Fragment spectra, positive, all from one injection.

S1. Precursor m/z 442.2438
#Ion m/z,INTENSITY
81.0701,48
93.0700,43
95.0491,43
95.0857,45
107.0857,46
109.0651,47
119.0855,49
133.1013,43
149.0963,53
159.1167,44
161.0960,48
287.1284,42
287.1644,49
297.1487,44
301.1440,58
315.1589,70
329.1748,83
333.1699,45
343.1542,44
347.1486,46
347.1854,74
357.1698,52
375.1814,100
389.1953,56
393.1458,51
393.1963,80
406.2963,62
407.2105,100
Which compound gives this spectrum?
Likely formula C22H32O8 ([M+NH4]+, ion C22H36NO8+). Estimated probability 0.97. Elutes at 8.4 min.
Assigned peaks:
- m/z 81.0701 C6H9+
- m/z 93.0700 C7H9+
- m/z 95.0491 C6H7O+
- m/z 95.0857 C7H11+
- m/z 107.0857 C8H11+
- m/z 109.0651 C7H9O+
- m/z 119.0855 C9H11+
- m/z 133.1013 C10H13+
- m/z 149.0963 C10H13O+
- m/z 159.1167 C12H15+
- m/z 161.0960 C11H13O+
- m/z 297.1487 C19H21O3+
- m/z 315.1589 C19H23O4+
- m/z 329.1748 C20H25O4+
- m/z 333.1699 C19H25O5+
- m/z 343.1542 C20H23O5+
- m/z 347.1486 C19H23O6+
- m/z 347.1854 C20H27O5+
- m/z 357.1698 C21H25O5+
- m/z 375.1814 C21H27O6+
- m/z 389.1953 C22H29O6+

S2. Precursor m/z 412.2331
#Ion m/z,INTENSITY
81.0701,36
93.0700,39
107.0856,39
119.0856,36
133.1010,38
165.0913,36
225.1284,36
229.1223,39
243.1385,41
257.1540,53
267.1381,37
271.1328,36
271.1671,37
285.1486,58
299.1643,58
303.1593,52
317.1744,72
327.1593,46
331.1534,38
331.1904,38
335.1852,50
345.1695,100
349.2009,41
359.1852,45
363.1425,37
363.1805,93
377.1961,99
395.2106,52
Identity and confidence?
Likely formula C21H30O7 ([M+NH4]+, ion C21H34NO7+). Estimated probability 0.98. Elutes at 8.6 min.
Assigned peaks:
- m/z 81.0701 C6H9+
- m/z 93.0700 C7H9+
- m/z 107.0856 C8H11+
- m/z 119.0856 C9H11+
- m/z 133.1010 C10H13+
- m/z 165.0913 C10H13O2+
- m/z 225.1284 C16H17O+
- m/z 267.1381 C18H19O2+
- m/z 285.1486 C18H21O3+
- m/z 299.1643 C19H23O3+
- m/z 303.1593 C18H23O4+
- m/z 317.1744 C19H25O4+
- m/z 327.1593 C20H23O4+
- m/z 331.1534 C19H23O5+
- m/z 331.1904 C20H27O4+
- m/z 335.1852 C19H27O5+
- m/z 345.1695 C20H25O5+
- m/z 349.2009 C20H29O5+
- m/z 359.1852 C21H27O5+
- m/z 363.1805 C20H27O6+
- m/z 377.1961 C21H29O6+

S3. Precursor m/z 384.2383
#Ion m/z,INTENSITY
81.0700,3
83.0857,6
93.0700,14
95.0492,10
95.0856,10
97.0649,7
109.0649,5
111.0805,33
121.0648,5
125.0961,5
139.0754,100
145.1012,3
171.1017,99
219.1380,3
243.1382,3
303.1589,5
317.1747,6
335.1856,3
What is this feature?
Likely formula C20H30O6 ([M+NH4]+, ion C20H34NO6+). Estimated probability 0.95. Elutes at 8.6 min.
Assigned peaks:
- m/z 83.0857 C6H11+
- m/z 93.0700 C7H9+
- m/z 95.0492 C6H7O+
- m/z 95.0856 C7H11+
- m/z 97.0649 C6H9O+
- m/z 109.0649 C7H9O+
- m/z 111.0805 C7H11O+
- m/z 121.0648 C8H9O+
- m/z 125.0961 C8H13O+
- m/z 139.0754 C8H11O2+
- m/z 171.1017 C9H15O3+
- m/z 303.1589 C18H23O4+
- m/z 317.1747 C19H25O4+

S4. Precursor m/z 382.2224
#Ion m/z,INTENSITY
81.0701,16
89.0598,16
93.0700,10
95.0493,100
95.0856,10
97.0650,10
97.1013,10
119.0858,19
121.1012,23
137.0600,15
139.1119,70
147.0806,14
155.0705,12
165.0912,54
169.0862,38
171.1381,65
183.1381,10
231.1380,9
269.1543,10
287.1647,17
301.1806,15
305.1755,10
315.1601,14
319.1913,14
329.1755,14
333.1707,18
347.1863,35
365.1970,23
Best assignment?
Likely formula C20H28O6 ([M+NH4]+, ion C20H32NO6+). Estimated probability 0.96. Elutes at 8.5 min.
Assigned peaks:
- m/z 81.0701 C6H9+
- m/z 89.0598 C4H9O2+
- m/z 93.0700 C7H9+
- m/z 95.0493 C6H7O+
- m/z 95.0856 C7H11+
- m/z 97.0650 C6H9O+
- m/z 97.1013 C7H13+
- m/z 119.0858 C9H11+
- m/z 121.1012 C9H13+
- m/z 137.0600 C8H9O2+
- m/z 139.1119 C9H15O+
- m/z 147.0806 C10H11O+
- m/z 155.0705 C8H11O3+
- m/z 165.0912 C10H13O2+
- m/z 169.0862 C9H13O3+
- m/z 171.1381 C10H19O2+
- m/z 183.1381 C11H19O2+
- m/z 231.1380 C15H19O2+
- m/z 269.1543 C18H21O2+
- m/z 287.1647 C18H23O3+
- m/z 301.1806 C19H25O3+
- m/z 305.1755 C18H25O4+
- m/z 315.1601 C19H23O4+
- m/z 319.1913 C19H27O4+
- m/z 329.1755 C20H25O4+
- m/z 333.1707 C19H25O5+
- m/z 347.1863 C20H27O5+
- m/z 365.1970 C20H29O6+

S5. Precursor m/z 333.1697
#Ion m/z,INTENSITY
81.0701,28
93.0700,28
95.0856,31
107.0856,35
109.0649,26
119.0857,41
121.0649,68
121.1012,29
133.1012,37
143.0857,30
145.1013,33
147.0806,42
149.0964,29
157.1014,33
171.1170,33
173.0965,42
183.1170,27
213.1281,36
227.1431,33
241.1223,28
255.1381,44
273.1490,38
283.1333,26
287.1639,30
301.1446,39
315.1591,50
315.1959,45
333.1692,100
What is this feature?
The ion is C19H25O5+. Estimated probability 1.00. Elutes at 8.4 min.
Assigned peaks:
- m/z 81.0701 C6H9+
- m/z 93.0700 C7H9+
- m/z 95.0856 C7H11+
- m/z 107.0856 C8H11+
- m/z 109.0649 C7H9O+
- m/z 119.0857 C9H11+
- m/z 121.0649 C8H9O+
- m/z 121.1012 C9H13+
- m/z 133.1012 C10H13+
- m/z 143.0857 C11H11+
- m/z 145.1013 C11H13+
- m/z 147.0806 C10H11O+
- m/z 149.0964 C10H13O+
- m/z 157.1014 C12H13+
- m/z 171.1170 C13H15+
- m/z 173.0965 C12H13O+
- m/z 183.1170 C14H15+
- m/z 213.1281 C15H17O+
- m/z 227.1431 C16H19O+
- m/z 241.1223 C16H17O2+
- m/z 255.1381 C17H19O2+
- m/z 273.1490 C17H21O3+
- m/z 283.1333 C18H19O3+
- m/z 287.1639 C18H23O3+
- m/z 301.1446 C18H21O4+
- m/z 315.1591 C19H23O4+
- m/z 333.1692 C19H25O5+ precursor

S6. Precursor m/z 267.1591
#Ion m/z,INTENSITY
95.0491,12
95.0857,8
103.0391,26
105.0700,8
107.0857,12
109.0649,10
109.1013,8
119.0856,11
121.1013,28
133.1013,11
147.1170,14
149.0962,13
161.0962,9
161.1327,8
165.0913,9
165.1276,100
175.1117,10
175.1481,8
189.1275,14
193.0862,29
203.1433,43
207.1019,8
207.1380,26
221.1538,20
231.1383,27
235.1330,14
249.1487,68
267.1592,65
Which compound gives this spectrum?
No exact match. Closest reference: parthenolide, C=C1C(=O)OC2C1CCC(C)=CCCC1(C)OC21 ([M+H]+ 249.1485), shifted by +18.0106 (+H2O). That gives C15H23O4+. Treat the relationship as a lead only. Elutes at 8.4 min.
Assigned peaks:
- m/z 95.0857 C7H11+
- m/z 105.0700 C8H9+
- m/z 107.0857 C8H11+
- m/z 109.0649 C7H9O+
- m/z 109.1013 C8H13+
- m/z 119.0856 C9H11+
- m/z 121.1013 C9H13+
- m/z 133.1013 C10H13+
- m/z 147.1170 C11H15+
- m/z 149.0962 C10H13O+
- m/z 161.0962 C11H13O+
- m/z 161.1327 C12H17+
- m/z 165.0913 C10H13O2+
- m/z 165.1276 C11H17O+
- m/z 175.1117 C12H15O+
- m/z 175.1481 C13H19+
- m/z 189.1275 C13H17O+
- m/z 193.0862 C11H13O3+
- m/z 203.1433 C14H19O+
- m/z 207.1019 C12H15O3+
- m/z 207.1380 C13H19O2+
- m/z 221.1538 C14H21O2+
- m/z 231.1383 C15H19O2+
- m/z 249.1487 C15H21O3+
- m/z 267.1592 C15H23O4+ precursor

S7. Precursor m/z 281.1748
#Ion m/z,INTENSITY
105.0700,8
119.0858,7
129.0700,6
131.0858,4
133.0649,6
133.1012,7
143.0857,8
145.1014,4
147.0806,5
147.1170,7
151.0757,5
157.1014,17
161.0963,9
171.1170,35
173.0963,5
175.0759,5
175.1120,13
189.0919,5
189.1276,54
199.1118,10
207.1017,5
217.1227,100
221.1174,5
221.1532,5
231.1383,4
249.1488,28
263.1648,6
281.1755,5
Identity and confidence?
Likely formula C16H24O4 ([M+H]+, ion C16H25O4+). Estimated probability 0.97. Elutes at 8.4 min.
Assigned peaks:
- m/z 105.0700 C8H9+
- m/z 119.0858 C9H11+
- m/z 129.0700 C10H9+
- m/z 131.0858 C10H11+
- m/z 133.0649 C9H9O+
- m/z 133.1012 C10H13+
- m/z 143.0857 C11H11+
- m/z 145.1014 C11H13+
- m/z 147.0806 C10H11O+
- m/z 147.1170 C11H15+
- m/z 151.0757 C9H11O2+
- m/z 161.0963 C11H13O+
- m/z 171.1170 C13H15+
- m/z 175.1120 C12H15O+
- m/z 189.1276 C13H17O+
- m/z 199.1118 C14H15O+
- m/z 207.1017 C12H15O3+
- m/z 217.1227 C14H17O2+
- m/z 221.1174 C13H17O3+
- m/z 221.1532 C14H21O2+
- m/z 231.1383 C15H19O2+
- m/z 249.1488 C15H21O3+
- m/z 263.1648 C16H23O3+
- m/z 281.1755 C16H25O4+ precursor

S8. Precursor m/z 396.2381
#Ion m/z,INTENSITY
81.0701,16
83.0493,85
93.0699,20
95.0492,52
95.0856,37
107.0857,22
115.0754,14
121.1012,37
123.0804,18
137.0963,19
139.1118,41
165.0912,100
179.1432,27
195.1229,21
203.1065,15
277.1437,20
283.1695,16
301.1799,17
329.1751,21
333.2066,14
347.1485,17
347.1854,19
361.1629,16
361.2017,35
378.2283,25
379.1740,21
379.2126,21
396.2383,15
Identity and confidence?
The ion is C21H34NO6+. Estimated probability 1.00. Elutes at 8.6 min.
Assigned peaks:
- m/z 81.0701 C6H9+
- m/z 83.0493 C5H7O+
- m/z 93.0699 C7H9+
- m/z 95.0492 C6H7O+
- m/z 95.0856 C7H11+
- m/z 107.0857 C8H11+
- m/z 115.0754 C6H11O2+
- m/z 121.1012 C9H13+
- m/z 123.0804 C8H11O+
- m/z 137.0963 C9H13O+
- m/z 139.1118 C9H15O+
- m/z 165.0912 C10H13O2+
- m/z 179.1432 C12H19O+
- m/z 195.1229 C8H19O5+
- m/z 203.1065 C13H15O2+
- m/z 277.1437 C16H21O4+
- m/z 283.1695 C19H23O2+
- m/z 301.1799 C19H25O3+
- m/z 329.1751 C20H25O4+
- m/z 333.2066 C20H29O4+
- m/z 347.1854 C20H27O5+
- m/z 361.2017 C21H29O5+
- m/z 378.2283 C21H32NO5+
- m/z 379.2126 C21H31O6+
- m/z 396.2383 C21H34NO6+ precursor

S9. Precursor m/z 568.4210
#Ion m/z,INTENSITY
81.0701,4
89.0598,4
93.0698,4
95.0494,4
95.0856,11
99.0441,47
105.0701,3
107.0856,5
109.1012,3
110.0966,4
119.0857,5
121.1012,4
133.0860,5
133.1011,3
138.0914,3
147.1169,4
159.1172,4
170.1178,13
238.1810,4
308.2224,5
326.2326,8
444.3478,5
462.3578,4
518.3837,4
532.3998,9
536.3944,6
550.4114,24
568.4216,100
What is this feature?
The ion is C32H58NO7+. Estimated probability 0.99. Elutes at 8.4 min.
Assigned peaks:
- m/z 81.0701 C6H9+
- m/z 93.0698 C7H9+
- m/z 95.0494 C6H7O+
- m/z 95.0856 C7H11+
- m/z 99.0441 C5H7O2+
- m/z 105.0701 C8H9+
- m/z 107.0856 C8H11+
- m/z 109.1012 C8H13+
- m/z 110.0966 C7H12N+
- m/z 119.0857 C9H11+
- m/z 121.1012 C9H13+
- m/z 133.1011 C10H13+
- m/z 138.0914 C8H12NO+
- m/z 147.1169 C11H15+
- m/z 159.1172 C12H15+
- m/z 170.1178 C9H16NO2+
- m/z 238.1810 C14H24NO2+
- m/z 308.2224 C18H30NO3+
- m/z 326.2326 C18H32NO4+
- m/z 462.3578 C28H48NO4+
- m/z 518.3837 C31H52NO5+
- m/z 532.3998 C32H54NO5+
- m/z 536.3944 C31H54NO6+
- m/z 550.4114 C32H56NO6+
- m/z 568.4216 C32H58NO7+ precursor

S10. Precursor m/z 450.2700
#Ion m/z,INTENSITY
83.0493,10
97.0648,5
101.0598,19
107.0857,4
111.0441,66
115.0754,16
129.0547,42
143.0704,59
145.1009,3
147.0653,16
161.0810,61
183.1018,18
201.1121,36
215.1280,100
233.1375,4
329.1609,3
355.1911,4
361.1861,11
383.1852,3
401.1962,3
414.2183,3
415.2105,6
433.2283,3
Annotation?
Likely formula C21H36O9 ([M+NH4]+, ion C21H40NO9+). Estimated probability 0.97. Elutes at 8.6 min.
Assigned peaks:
- m/z 83.0493 C5H7O+
- m/z 97.0648 C6H9O+
- m/z 101.0598 C5H9O2+
- m/z 111.0441 C6H7O2+
- m/z 115.0754 C6H11O2+
- m/z 129.0547 C6H9O3+
- m/z 143.0704 C7H11O3+
- m/z 147.0653 C6H11O4+
- m/z 161.0810 C7H13O4+
- m/z 183.1018 C10H15O3+
- m/z 201.1121 C10H17O4+
- m/z 215.1280 C11H19O4+
- m/z 361.1861 C17H29O8+

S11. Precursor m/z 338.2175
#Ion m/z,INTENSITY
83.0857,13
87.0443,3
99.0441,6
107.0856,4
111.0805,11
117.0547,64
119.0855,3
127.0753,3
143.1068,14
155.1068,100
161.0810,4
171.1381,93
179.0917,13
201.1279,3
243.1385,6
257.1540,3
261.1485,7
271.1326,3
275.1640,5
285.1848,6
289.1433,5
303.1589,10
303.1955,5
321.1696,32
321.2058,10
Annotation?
Likely formula C15H28O7 ([M+NH4]+, ion C15H32NO7+). Estimated probability 0.96. Elutes at 8.6 min.
Assigned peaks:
- m/z 83.0857 C6H11+
- m/z 99.0441 C5H7O2+
- m/z 111.0805 C7H11O+
- m/z 117.0547 C5H9O3+
- m/z 143.1068 C8H15O2+
- m/z 155.1068 C9H15O2+
- m/z 161.0810 C7H13O4+
- m/z 171.1381 C10H19O2+
- m/z 179.0917 C7H15O5+

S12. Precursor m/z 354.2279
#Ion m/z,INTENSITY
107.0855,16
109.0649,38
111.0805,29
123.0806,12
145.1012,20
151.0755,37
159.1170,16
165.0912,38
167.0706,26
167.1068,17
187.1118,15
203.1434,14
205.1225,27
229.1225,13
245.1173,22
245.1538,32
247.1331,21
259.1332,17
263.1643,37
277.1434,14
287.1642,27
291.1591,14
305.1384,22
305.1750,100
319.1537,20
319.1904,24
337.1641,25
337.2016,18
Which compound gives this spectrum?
Likely formula C19H28O5 ([M+NH4]+, ion C19H32NO5+). Estimated probability 0.99. Elutes at 8.5 min.
Assigned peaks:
- m/z 107.0855 C8H11+
- m/z 109.0649 C7H9O+
- m/z 111.0805 C7H11O+
- m/z 123.0806 C8H11O+
- m/z 145.1012 C11H13+
- m/z 151.0755 C9H11O2+
- m/z 159.1170 C12H15+
- m/z 165.0912 C10H13O2+
- m/z 167.0706 C9H11O3+
- m/z 167.1068 C10H15O2+
- m/z 187.1118 C13H15O+
- m/z 203.1434 C14H19O+
- m/z 205.1225 C13H17O2+
- m/z 245.1538 C16H21O2+
- m/z 259.1332 C16H19O3+
- m/z 263.1643 C16H23O3+
- m/z 277.1434 C16H21O4+
- m/z 287.1642 C18H23O3+
- m/z 291.1591 C17H23O4+
- m/z 305.1750 C18H25O4+
- m/z 319.1904 C19H27O4+
- m/z 337.2016 C19H29O5+

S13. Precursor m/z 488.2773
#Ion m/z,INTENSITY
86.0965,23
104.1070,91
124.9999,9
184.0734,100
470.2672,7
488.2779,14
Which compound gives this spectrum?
LPC 16:4, C24H42NO7P, [M+H]+; lysophosphatidylcholine by its class-specific fragments. Elutes at 8.6 min.
Assigned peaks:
- m/z 86.0965 C5H12N+
- m/z 104.1070 C5H14NO+
- m/z 124.9999 C2H6O4P+
- m/z 184.0734 C5H15NO4P+
- m/z 470.2672 C24H41NO6P+
- m/z 488.2779 C24H43NO7P+ precursor

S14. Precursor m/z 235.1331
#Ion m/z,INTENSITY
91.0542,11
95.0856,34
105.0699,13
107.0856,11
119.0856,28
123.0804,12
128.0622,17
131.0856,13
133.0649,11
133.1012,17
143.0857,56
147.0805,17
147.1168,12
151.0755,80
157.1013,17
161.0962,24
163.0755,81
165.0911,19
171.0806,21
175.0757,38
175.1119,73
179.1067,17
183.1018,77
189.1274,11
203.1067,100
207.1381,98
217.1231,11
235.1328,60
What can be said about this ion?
The ion is C14H19O3+. Estimated probability 1.00. Elutes at 8.5 min.
Assigned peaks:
- m/z 91.0542 C7H7+
- m/z 95.0856 C7H11+
- m/z 105.0699 C8H9+
- m/z 107.0856 C8H11+
- m/z 119.0856 C9H11+
- m/z 123.0804 C8H11O+
- m/z 128.0622 C10H8+•
- m/z 131.0856 C10H11+
- m/z 133.0649 C9H9O+
- m/z 133.1012 C10H13+
- m/z 143.0857 C11H11+
- m/z 147.0805 C10H11O+
- m/z 147.1168 C11H15+
- m/z 151.0755 C9H11O2+
- m/z 157.1013 C12H13+
- m/z 161.0962 C11H13O+
- m/z 163.0755 C10H11O2+
- m/z 165.0911 C10H13O2+
- m/z 171.0806 C12H11O+
- m/z 175.0757 C11H11O2+
- m/z 175.1119 C12H15O+
- m/z 179.1067 C11H15O2+
- m/z 183.1018 C10H15O3+
- m/z 189.1274 C13H17O+
- m/z 203.1067 C13H15O2+
- m/z 207.1381 C13H19O2+
- m/z 217.1231 C14H17O2+
- m/z 235.1328 C14H19O3+ precursor

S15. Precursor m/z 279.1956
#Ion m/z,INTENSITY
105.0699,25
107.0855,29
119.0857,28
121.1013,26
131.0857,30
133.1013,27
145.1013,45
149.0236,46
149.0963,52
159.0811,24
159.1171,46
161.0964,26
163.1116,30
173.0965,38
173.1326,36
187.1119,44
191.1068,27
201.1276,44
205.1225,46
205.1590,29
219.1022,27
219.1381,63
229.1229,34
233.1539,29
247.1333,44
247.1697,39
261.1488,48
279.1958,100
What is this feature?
The ion is C17H27O3+. Estimated probability 0.99. Elutes at 8.4 min.
Assigned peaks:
- m/z 105.0699 C8H9+
- m/z 107.0855 C8H11+
- m/z 119.0857 C9H11+
- m/z 121.1013 C9H13+
- m/z 131.0857 C10H11+
- m/z 133.1013 C10H13+
- m/z 145.1013 C11H13+
- m/z 149.0963 C10H13O+
- m/z 159.1171 C12H15+
- m/z 161.0964 C11H13O+
- m/z 163.1116 C11H15O+
- m/z 173.1326 C13H17+
- m/z 191.1068 C12H15O2+
- m/z 201.1276 C14H17O+
- m/z 205.1225 C13H17O2+
- m/z 205.1590 C14H21O+
- m/z 219.1381 C14H19O2+
- m/z 233.1539 C15H21O2+
- m/z 247.1697 C16H23O2+
- m/z 279.1958 C17H27O3+ precursor

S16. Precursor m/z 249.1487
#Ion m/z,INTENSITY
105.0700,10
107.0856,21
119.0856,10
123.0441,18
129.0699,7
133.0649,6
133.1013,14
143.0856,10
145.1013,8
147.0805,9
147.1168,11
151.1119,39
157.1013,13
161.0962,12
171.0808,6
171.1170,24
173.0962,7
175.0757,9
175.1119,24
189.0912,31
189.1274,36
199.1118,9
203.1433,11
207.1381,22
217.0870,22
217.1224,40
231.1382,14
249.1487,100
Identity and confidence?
The ion is C15H21O3+. Estimated probability 1.00. Elutes at 8.4 min.
Assigned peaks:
- m/z 105.0700 C8H9+
- m/z 107.0856 C8H11+
- m/z 119.0856 C9H11+
- m/z 123.0441 C7H7O2+
- m/z 129.0699 C10H9+
- m/z 133.0649 C9H9O+
- m/z 133.1013 C10H13+
- m/z 143.0856 C11H11+
- m/z 145.1013 C11H13+
- m/z 147.0805 C10H11O+
- m/z 147.1168 C11H15+
- m/z 151.1119 C10H15O+
- m/z 157.1013 C12H13+
- m/z 161.0962 C11H13O+
- m/z 171.0808 C12H11O+
- m/z 171.1170 C13H15+
- m/z 173.0962 C12H13O+
- m/z 175.0757 C11H11O2+
- m/z 175.1119 C12H15O+
- m/z 189.0912 C12H13O2+
- m/z 189.1274 C13H17O+
- m/z 199.1118 C14H15O+
- m/z 203.1433 C14H19O+
- m/z 207.1381 C13H19O2+
- m/z 217.1224 C14H17O2+
- m/z 231.1382 C15H19O2+
- m/z 249.1487 C15H21O3+ precursor

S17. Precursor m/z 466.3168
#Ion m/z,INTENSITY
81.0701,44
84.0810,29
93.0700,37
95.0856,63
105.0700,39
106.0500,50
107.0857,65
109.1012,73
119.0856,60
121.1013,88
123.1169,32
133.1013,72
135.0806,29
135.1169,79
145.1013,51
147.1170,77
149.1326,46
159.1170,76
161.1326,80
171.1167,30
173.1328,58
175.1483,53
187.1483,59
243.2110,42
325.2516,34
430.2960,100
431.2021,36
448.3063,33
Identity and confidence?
The ion is C26H44NO6+. Estimated probability 1.00. Elutes at 8.5 min.
Assigned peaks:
- m/z 81.0701 C6H9+
- m/z 84.0810 C5H10N+
- m/z 93.0700 C7H9+
- m/z 95.0856 C7H11+
- m/z 105.0700 C8H9+
- m/z 106.0500 C3H8NO3+
- m/z 107.0857 C8H11+
- m/z 109.1012 C8H13+
- m/z 119.0856 C9H11+
- m/z 121.1013 C9H13+
- m/z 123.1169 C9H15+
- m/z 133.1013 C10H13+
- m/z 135.0806 C9H11O+
- m/z 135.1169 C10H15+
- m/z 145.1013 C11H13+
- m/z 147.1170 C11H15+
- m/z 149.1326 C11H17+
- m/z 159.1170 C12H15+
- m/z 161.1326 C12H17+
- m/z 171.1167 C13H15+
- m/z 173.1328 C13H17+
- m/z 175.1483 C13H19+
- m/z 187.1483 C14H19+
- m/z 243.2110 C18H27+
- m/z 430.2960 C26H40NO4+
- m/z 448.3063 C26H42NO5+

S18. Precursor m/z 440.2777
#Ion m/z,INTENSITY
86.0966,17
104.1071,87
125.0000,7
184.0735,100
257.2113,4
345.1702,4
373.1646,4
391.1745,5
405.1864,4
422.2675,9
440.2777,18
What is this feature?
LPC 12:0, C20H42NO7P, [M+H]+; lysophosphatidylcholine by its class-specific fragments. The spectrum gives chain length, not branching or attachment site. Elutes at 8.6 min.
Assigned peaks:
- m/z 86.0966 C5H12N+
- m/z 104.1071 C5H14NO+
- m/z 125.0000 C2H6O4P+
- m/z 184.0735 C5H15NO4P+
- m/z 257.2113 C15H29O3+
- m/z 422.2675 C20H41NO6P+
- m/z 440.2777 C20H43NO7P+ precursor

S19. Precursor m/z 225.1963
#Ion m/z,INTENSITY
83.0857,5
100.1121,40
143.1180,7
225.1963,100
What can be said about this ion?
[M+H]+ of C13H24N2O: Dicyclohexylurea, O=C(NC1CCCCC1)NC1CCCCC1. Estimated probability 0.98. Elutes at 8.4 min.
Chance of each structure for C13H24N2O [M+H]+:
- 0.98 Dicyclohexylurea, O=C(NC1CCCCC1)NC1CCCCC1
- 0.02 not listed
Assigned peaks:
- m/z 83.0857 C6H11+ (piece *C1CCCCC1)
- m/z 100.1121 C6H14N+ (piece *NC1CCCCC1)
- m/z 143.1180 C7H15N2O+ (piece *NC(=O)NC1CCCCC1)
- m/z 225.1963 C13H25N2O+ precursor

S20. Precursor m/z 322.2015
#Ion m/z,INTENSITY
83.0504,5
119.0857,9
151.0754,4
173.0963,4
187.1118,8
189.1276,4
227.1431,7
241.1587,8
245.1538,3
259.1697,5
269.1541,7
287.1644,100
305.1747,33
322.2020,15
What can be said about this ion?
Likely formula C18H24O4 ([M+NH4]+, ion C18H28NO4+). Estimated probability 0.98. Elutes at 8.3 min.
Chance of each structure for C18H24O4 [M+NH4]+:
- 0.14 CC1=CC(=O)C(C)(CCC(=O)O)C2C3CC4CC12CC4(C)O3
- 0.13 CC(C=CC1(O)C(C)=C(C2CC2)C(=O)CC1(C)C)=CC(=O)O
- 0.06 C=CCC1=C(C)C(O)(C=CC(C)=CC(=O)O)C(C)(C)CC1=O
- 0.06 CC12CCC34CC3(CC(=O)O)C(=O)CCC4C1(C)CCC2=O
- 0.61 not listed
Assigned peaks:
- m/z 119.0857 C9H11+
- m/z 151.0754 C9H11O2+
- m/z 173.0963 C12H13O+
- m/z 187.1118 C13H15O+
- m/z 189.1276 C13H17O+
- m/z 227.1431 C16H19O+
- m/z 241.1587 C17H21O+
- m/z 259.1697 C17H23O2+
- m/z 269.1541 C18H21O2+
- m/z 287.1644 C18H23O3+
- m/z 305.1747 C18H25O4+
- m/z 322.2020 C18H28NO4+ precursor

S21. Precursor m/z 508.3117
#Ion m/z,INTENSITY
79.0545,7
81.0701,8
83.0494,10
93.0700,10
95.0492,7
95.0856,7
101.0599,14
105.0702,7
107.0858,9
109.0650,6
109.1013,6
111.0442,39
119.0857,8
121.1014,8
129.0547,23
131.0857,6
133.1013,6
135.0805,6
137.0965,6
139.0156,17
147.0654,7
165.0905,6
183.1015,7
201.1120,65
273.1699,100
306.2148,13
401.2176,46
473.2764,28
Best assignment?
Likely formula C24H42O10 ([M+NH4]+, ion C24H46NO10+). Estimated probability 0.95. Elutes at 8.6 min.
Chance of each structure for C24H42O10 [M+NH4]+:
- 0.40 O=C(CCCCC(=O)OCCCCOC(=O)CCCCC(=O)OCCCCO)OCCCCO
- 0.60 not listed
Assigned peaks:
- m/z 79.0545 C6H7+
- m/z 81.0701 C6H9+
- m/z 83.0494 C5H7O+
- m/z 93.0700 C7H9+
- m/z 95.0492 C6H7O+
- m/z 95.0856 C7H11+
- m/z 101.0599 C5H9O2+
- m/z 105.0702 C8H9+
- m/z 107.0858 C8H11+
- m/z 109.0650 C7H9O+
- m/z 109.1013 C8H13+
- m/z 111.0442 C6H7O2+
- m/z 119.0857 C9H11+
- m/z 121.1014 C9H13+
- m/z 129.0547 C6H9O3+
- m/z 131.0857 C10H11+
- m/z 133.1013 C10H13+
- m/z 135.0805 C9H11O+
- m/z 137.0965 C9H13O+
- m/z 147.0654 C6H11O4+
- m/z 165.0905 C10H13O2+
- m/z 183.1015 C10H15O3+
- m/z 201.1120 C10H17O4+
- m/z 273.1699 C14H25O5+

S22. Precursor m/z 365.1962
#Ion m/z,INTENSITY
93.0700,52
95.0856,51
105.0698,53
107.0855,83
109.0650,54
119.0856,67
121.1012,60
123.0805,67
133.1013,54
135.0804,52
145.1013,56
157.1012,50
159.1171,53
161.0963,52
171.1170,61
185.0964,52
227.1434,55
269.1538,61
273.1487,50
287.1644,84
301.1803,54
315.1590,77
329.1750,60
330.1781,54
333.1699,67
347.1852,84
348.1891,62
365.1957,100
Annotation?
The ion is C20H29O6+. Estimated probability 1.00. Elutes at 8.3 min.
Assigned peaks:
- m/z 93.0700 C7H9+
- m/z 95.0856 C7H11+
- m/z 105.0698 C8H9+
- m/z 107.0855 C8H11+
- m/z 109.0650 C7H9O+
- m/z 119.0856 C9H11+
- m/z 121.1012 C9H13+
- m/z 123.0805 C8H11O+
- m/z 133.1013 C10H13+
- m/z 135.0804 C9H11O+
- m/z 145.1013 C11H13+
- m/z 157.1012 C12H13+
- m/z 159.1171 C12H15+
- m/z 161.0963 C11H13O+
- m/z 171.1170 C13H15+
- m/z 185.0964 C13H13O+
- m/z 227.1434 C16H19O+
- m/z 269.1538 C18H21O2+
- m/z 273.1487 C17H21O3+
- m/z 287.1644 C18H23O3+
- m/z 301.1803 C19H25O3+
- m/z 315.1590 C19H23O4+
- m/z 329.1750 C20H25O4+
- m/z 333.1699 C19H25O5+
- m/z 347.1852 C20H27O5+
- m/z 365.1957 C20H29O6+ precursor

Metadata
Source given for the study: Ocean Environmental Samples
Acquired on: Q Exactive
Run details: method: Q Exactive
Project: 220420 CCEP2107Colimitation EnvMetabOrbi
Tags: Ocean
